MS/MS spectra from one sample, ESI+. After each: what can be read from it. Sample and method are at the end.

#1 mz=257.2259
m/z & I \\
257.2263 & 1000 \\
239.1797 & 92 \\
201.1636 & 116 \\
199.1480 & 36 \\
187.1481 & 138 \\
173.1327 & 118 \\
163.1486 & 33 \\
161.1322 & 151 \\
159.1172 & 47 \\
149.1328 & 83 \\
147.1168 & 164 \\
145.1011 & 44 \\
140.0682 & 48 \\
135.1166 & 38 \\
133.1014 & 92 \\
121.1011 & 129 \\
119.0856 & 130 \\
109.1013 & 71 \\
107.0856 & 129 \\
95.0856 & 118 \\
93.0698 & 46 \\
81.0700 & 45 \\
Ion formula C19H29+; adduct and structure open. Eluted at 7.1 min.
Annotated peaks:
- 81.0700 C6H9+ (C13H20 lost)
- 93.0698 C7H9+ (C12H20 lost)
- 95.0856 C7H11+ (C12H18 lost)
- 107.0856 C8H11+ (C11H18 lost)
- 109.1013 C8H13+ (C11H16 lost)
- 119.0856 C9H11+ (C10H18 lost)
- 121.1011 C9H13+ (C10H16 lost)
- 133.1014 C10H13+ (C9H16 lost)
- 135.1166 C10H15+ (C9H14 lost)
- 145.1011 C11H13+ (C8H16 lost)
- 147.1168 C11H15+ (C8H14 lost)
- 149.1328 C11H17+ (C8H12 lost)
- 159.1172 C12H15+ (C7H14 lost)
- 161.1322 C12H17+ (C7H12 lost)
- 163.1486 C12H19+ (C7H10 lost)
- 173.1327 C13H17+ (C6H12 lost)
- 187.1481 C14H19+ (C5H10 lost)
- 199.1480 C15H19+ (C4H10 lost)
- 201.1636 C15H21+ (C4H8 lost)
- 257.2263 C19H29+ (precursor)

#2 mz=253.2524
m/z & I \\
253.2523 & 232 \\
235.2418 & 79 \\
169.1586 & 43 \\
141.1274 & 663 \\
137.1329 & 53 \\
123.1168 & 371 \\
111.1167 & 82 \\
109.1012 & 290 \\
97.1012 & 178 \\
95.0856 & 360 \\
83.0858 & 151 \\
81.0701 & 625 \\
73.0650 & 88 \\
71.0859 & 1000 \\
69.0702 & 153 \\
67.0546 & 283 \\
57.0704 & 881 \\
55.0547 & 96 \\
Ion formula C17H33O+; adduct and structure open. Class: Fatty Acyls. Eluted at 7.2 min.
Annotated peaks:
- 55.0547 C4H7+ (C13H26O lost)
- 57.0704 C4H9+ (C13H24O lost)
- 67.0546 C5H7+ (C12H26O lost)
- 69.0702 C5H9+ (C12H24O lost)
- 71.0859 C5H11+ (C12H22O lost)
- 73.0650 C4H9O+ (C13H24 lost)
- 81.0701 C6H9+ (C11H24O lost)
- 83.0858 C6H11+ (C11H22O lost)
- 95.0856 C7H11+ (C10H22O lost)
- 97.1012 C7H13+ (C10H20O lost)
- 109.1012 C8H13+ (C9H20O lost)
- 111.1167 C8H15+ (C9H18O lost)
- 123.1168 C9H15+ (C8H18O lost)
- 137.1329 C10H17+ (C7H16O lost)
- 141.1274 C9H17O+ (C8H16 lost)
- 169.1586 C11H21O+ (C6H12 lost)
- 235.2418 C17H31+ (H2O lost)
- 253.2523 C17H33O+ (precursor)

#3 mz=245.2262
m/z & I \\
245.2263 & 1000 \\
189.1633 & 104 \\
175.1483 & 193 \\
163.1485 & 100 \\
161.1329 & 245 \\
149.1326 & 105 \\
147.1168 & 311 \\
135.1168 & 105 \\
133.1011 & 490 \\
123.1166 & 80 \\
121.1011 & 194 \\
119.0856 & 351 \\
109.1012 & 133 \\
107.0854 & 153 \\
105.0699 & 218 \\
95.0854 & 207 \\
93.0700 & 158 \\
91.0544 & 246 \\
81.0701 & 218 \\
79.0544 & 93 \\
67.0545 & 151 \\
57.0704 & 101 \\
Ion formula C18H29+; adduct and structure open. Eluted at 7.2 min.
Annotated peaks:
- 57.0704 C4H9+ (C14H20 lost)
- 67.0545 C5H7+ (C13H22 lost)
- 79.0544 C6H7+ (C12H22 lost)
- 81.0701 C6H9+ (C12H20 lost)
- 91.0544 C7H7+ (C11H22 lost)
- 93.0700 C7H9+ (C11H20 lost)
- 95.0854 C7H11+ (C11H18 lost)
- 105.0699 C8H9+ (C10H20 lost)
- 107.0854 C8H11+ (C10H18 lost)
- 109.1012 C8H13+ (C10H16 lost)
- 119.0856 C9H11+ (C9H18 lost)
- 121.1011 C9H13+ (C9H16 lost)
- 123.1166 C9H15+ (C9H14 lost)
- 133.1011 C10H13+ (C8H16 lost)
- 135.1168 C10H15+ (C8H14 lost)
- 147.1168 C11H15+ (C7H14 lost)
- 149.1326 C11H17+ (C7H12 lost)
- 161.1329 C12H17+ (C6H12 lost)
- 163.1485 C12H19+ (C6H10 lost)
- 175.1483 C13H19+ (C5H10 lost)
- 189.1633 C14H21+ (C4H8 lost)
- 245.2263 C18H29+ (precursor)

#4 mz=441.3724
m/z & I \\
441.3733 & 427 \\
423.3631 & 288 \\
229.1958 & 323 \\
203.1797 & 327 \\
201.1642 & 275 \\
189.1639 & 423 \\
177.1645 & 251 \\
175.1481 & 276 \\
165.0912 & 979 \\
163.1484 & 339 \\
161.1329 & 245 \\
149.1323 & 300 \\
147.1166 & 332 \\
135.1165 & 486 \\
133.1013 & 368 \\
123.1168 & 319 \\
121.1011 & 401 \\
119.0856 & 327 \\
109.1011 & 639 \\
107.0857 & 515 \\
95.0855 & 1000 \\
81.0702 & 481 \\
Ion formula C30H49O2+; adduct and structure open. Class: Prenol lipids. Eluted at 7.2 min.
Annotated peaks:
- 81.0702 C6H9+
- 95.0855 C7H11+
- 107.0857 C8H11+
- 109.1011 C8H13+
- 119.0856 C9H11+
- 121.1011 C9H13+
- 123.1168 C9H15+
- 133.1013 C10H13+
- 135.1165 C10H15+
- 147.1166 C11H15+
- 149.1323 C11H17+
- 161.1329 C12H17+
- 163.1484 C12H19+
- 165.0912 C10H13O2+
- 175.1481 C13H19+
- 177.1645 C13H21+
- 189.1639 C14H21+
- 201.1642 C15H21+
- 203.1797 C15H23+
- 229.1958 C17H25+
- 423.3631 C30H47O+ (H2O lost)
- 441.3733 C30H49O2+ (precursor)

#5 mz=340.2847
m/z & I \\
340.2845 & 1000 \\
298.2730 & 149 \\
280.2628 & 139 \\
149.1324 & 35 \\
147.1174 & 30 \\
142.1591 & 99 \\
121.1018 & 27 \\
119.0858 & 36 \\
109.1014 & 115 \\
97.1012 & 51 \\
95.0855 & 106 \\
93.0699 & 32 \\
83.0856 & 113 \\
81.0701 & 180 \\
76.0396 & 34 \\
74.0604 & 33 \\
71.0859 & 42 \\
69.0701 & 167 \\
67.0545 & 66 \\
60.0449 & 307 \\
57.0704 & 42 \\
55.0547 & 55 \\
Ion formula C20H38NO3+; adduct and structure open. Eluted at 7.3 min.
Annotated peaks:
- 55.0547 C4H7+
- 57.0704 C4H9+
- 60.0449 C2H6NO+
- 67.0545 C5H7+
- 69.0701 C5H9+
- 71.0859 C5H11+
- 74.0604 C3H8NO+
- 76.0396 C2H6NO2+
- 81.0701 C6H9+
- 83.0856 C6H11+
- 93.0699 C7H9+
- 95.0855 C7H11+
- 97.1012 C7H13+
- 109.1014 C8H13+
- 119.0858 C9H11+
- 121.1018 C9H13+
- 142.1591 C9H20N+ (C11H18O3 lost)
- 147.1174 C11H15+ (C9H23NO3 lost)
- 149.1324 C11H17+ (C9H21NO3 lost)
- 280.2628 C18H34NO+ (C2H4O2 lost)
- 298.2730 C18H36NO2+ (C2H2O lost)
- 340.2845 C20H38NO3+ (precursor)

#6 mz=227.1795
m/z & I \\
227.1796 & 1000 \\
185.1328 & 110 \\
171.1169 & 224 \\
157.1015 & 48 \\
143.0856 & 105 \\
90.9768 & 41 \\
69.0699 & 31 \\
Ion formula C17H23+; adduct and structure open. Eluted at 7.3 min.
Annotated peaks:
- 69.0699 C5H9+ (C12H14 lost)
- 143.0856 C11H11+ (C6H12 lost)
- 157.1015 C12H13+ (C5H10 lost)
- 171.1169 C13H15+ (C4H8 lost)
- 185.1328 C14H17+ (C3H6 lost)
- 227.1796 C17H23+ (precursor)

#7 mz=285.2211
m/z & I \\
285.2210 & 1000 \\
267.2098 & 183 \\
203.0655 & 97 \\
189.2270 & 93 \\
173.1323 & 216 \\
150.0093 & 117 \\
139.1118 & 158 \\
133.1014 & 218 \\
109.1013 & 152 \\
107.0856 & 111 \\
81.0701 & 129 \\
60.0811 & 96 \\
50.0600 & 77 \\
Ion formula C20H29O+; adduct and structure open. Class: Prenol lipids. Eluted at 7.3 min.
Ranked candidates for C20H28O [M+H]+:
- Dehydroabietal, CC(C)c1ccc2c(c1)CCC1C(C)(C=O)CCCC21C 0.12
- 3,4-didehydro retinol, CC(C=CC1=C(C)C=CCC1(C)C)=CC=CC(C)=CCO 0.09
- CCc1c(C)ccc2c1CCC1C(C)(C=O)CCCC21C 0.07
- other 0.72
Annotated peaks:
- 81.0701 C6H9+
- 107.0856 C8H11+ (C12H18O lost)
- 109.1013 C8H13+ (C12H16O lost)
- 133.1014 C10H13+ (C10H16O lost)
- 139.1118 C9H15O+ (C11H14 lost)
- 173.1323 C13H17+ (C7H12O lost)
- 267.2098 C20H27+ (H2O lost)
- 285.2210 C20H29O+ (precursor)

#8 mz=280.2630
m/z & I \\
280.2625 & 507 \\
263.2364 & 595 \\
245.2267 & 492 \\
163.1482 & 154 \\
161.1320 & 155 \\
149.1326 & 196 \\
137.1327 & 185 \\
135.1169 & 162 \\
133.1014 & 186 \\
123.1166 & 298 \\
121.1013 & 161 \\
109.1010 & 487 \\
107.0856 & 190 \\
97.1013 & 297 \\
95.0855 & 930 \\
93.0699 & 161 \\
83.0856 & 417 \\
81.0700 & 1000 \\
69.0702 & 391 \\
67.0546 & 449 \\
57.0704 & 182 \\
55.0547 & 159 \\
Ion formula C18H34NO+; adduct and structure open. Class: Fatty Acyls. Eluted at 7.3 min.
Annotated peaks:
- 55.0547 C4H7+
- 57.0704 C4H9+
- 67.0546 C5H7+
- 69.0702 C5H9+
- 81.0700 C6H9+ (C12H25NO lost)
- 83.0856 C6H11+ (C12H23NO lost)
- 93.0699 C7H9+ (C11H25NO lost)
- 95.0855 C7H11+ (C11H23NO lost)
- 97.1013 C7H13+ (C11H21NO lost)
- 107.0856 C8H11+ (C10H23NO lost)
- 109.1010 C8H13+ (C10H21NO lost)
- 121.1013 C9H13+ (C9H21NO lost)
- 123.1166 C9H15+ (C9H19NO lost)
- 133.1014 C10H13+ (C8H21NO lost)
- 135.1169 C10H15+ (C8H19NO lost)
- 137.1327 C10H17+ (C8H17NO lost)
- 149.1326 C11H17+ (C7H17NO lost)
- 163.1482 C12H19+ (C6H15NO lost)
- 245.2267 C18H29+ (H2O + NH3 lost)
- 263.2364 C18H31O+ (NH3 lost)
- 280.2625 C18H34NO+ (precursor)

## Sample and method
Species: Mus musculus
Instrument: Q Exactive
Preparation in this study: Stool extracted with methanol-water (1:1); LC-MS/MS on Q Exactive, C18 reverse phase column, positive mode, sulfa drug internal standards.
Sleep: sleep deprivation
Material: stool
Extract: methanol-water (1:1)
Strain: C57BL/6N
Latitude and longitude as deposited: 42.06 N, 87.67 W
Method: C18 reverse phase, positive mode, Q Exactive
Time: post stress
Treatment: MV
Study: ONR Primary - Stool
